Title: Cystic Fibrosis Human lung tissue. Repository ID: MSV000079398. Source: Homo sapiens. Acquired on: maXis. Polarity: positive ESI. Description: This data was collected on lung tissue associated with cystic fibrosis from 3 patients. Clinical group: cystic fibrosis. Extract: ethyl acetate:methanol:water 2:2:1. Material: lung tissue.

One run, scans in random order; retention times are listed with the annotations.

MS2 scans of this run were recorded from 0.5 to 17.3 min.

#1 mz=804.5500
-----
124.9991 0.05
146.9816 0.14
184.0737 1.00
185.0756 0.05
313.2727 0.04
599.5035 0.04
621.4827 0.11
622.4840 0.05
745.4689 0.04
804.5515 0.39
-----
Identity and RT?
The ion is C44H80NNaO8P+. tR 857 s.
Peak assignments: m/z 313.2727 C19H37O3+ | m/z 804.5515 precursor

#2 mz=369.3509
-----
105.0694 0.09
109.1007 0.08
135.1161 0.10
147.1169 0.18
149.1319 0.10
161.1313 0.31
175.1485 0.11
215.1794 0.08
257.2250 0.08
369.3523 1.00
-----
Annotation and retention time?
The ion is C27H45+. tR 805 s.
Peak assignments: m/z 105.0694 C8H9+ | m/z 109.1007 C8H13+ | m/z 135.1161 C10H15+ | m/z 147.1169 C11H15+ | m/z 149.1319 C11H17+ | m/z 161.1313 C12H17+ | m/z 175.1485 C13H19+ | m/z 215.1794 C16H23+ | m/z 257.2250 C19H29+ | m/z 369.3523 precursor

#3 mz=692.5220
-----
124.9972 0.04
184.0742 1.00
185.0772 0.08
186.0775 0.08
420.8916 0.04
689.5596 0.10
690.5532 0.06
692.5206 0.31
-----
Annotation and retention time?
[M+H]+ of PC 29:0, C37H74NO8P (rule-based lipid annotation). Sum composition; the individual chains are not resolved. tR 856 s.

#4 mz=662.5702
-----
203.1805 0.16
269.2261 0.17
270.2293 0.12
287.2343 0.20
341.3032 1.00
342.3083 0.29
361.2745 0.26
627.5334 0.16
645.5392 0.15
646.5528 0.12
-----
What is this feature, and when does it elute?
Fragments are those of a diacylglycerol. Mass fits DG 18:0_20:4, C41H72O5, as [M+NH4]+. tR 795 s.
Peak assignments: m/z 203.1805 C15H23+ | m/z 269.2261 C20H29+ | m/z 287.2343 C20H31O+ | m/z 341.3032 C21H41O3+ | m/z 361.2745 C23H37O3+ | m/z 627.5334 C41H71O4+ (H2O + NH3 lost) | m/z 645.5392 C41H73O5+ (NH3 lost)

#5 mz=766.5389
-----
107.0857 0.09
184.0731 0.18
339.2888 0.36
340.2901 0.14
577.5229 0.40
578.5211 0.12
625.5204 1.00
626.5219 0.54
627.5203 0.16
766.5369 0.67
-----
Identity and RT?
The ion is C43H77NO8P+. tR 823 s.
Peak assignments: m/z 107.0857 C8H11+ | m/z 339.2888 C21H39O3+ | m/z 577.5229 C37H69O4+ | m/z 625.5204 C41H69O4+ | m/z 626.5219 C37H73NO4P+ | m/z 766.5369 precursor

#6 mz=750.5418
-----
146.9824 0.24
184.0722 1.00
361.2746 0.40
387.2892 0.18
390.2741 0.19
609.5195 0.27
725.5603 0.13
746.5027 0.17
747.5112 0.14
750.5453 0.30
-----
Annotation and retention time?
The ion is C43H77NO7P+. Class: Glycerophospholipids. tR 921 s.
Peak assignments: m/z 361.2746 C23H37O3+ | m/z 387.2892 C25H39O3+ | m/z 390.2741 C20H41NO4P+ | m/z 750.5453 precursor

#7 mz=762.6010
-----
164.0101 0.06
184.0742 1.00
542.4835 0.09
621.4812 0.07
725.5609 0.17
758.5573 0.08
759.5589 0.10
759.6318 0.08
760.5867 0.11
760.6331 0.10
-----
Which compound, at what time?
[M+H]+ of PC 34:0, C42H84NO8P. tR 931 s.
Peak assignments: m/z 164.0101 C4H7NO4P+ | m/z 621.4812 C34H70O7P+

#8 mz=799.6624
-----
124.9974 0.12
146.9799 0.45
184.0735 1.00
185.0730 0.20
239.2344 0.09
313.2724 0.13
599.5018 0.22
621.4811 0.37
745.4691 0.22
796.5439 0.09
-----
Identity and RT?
[M+H]+ of SM 41:2;O2, C46H91N2O6P. tR 941 s.
Peak assignments: m/z 239.2344 C16H31O+ | m/z 313.2724 C19H37O3+

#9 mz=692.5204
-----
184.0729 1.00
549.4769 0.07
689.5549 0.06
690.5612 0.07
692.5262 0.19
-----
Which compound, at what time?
Ion C37H75NO8P+, likely [M+H]+ of C37H74NO8P; structure open. Class: Glycerophospholipids. tR 941 s.

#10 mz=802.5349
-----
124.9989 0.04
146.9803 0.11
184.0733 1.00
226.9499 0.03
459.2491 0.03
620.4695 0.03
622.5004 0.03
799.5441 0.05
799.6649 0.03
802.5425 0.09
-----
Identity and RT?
The ion is C44H78NNaO8P+. Class: Glycerophospholipids. tR 847 s.

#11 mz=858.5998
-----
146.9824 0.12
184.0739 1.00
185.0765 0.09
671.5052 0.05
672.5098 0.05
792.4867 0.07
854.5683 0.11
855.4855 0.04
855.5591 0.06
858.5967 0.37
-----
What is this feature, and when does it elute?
[M+H]+ of PC 42:8, C50H84NO8P. tR 848 s.
Peak assignments: m/z 671.5052 C38H72O7P+ | m/z 672.5098 C41H71NO4P+ | m/z 858.5967 precursor
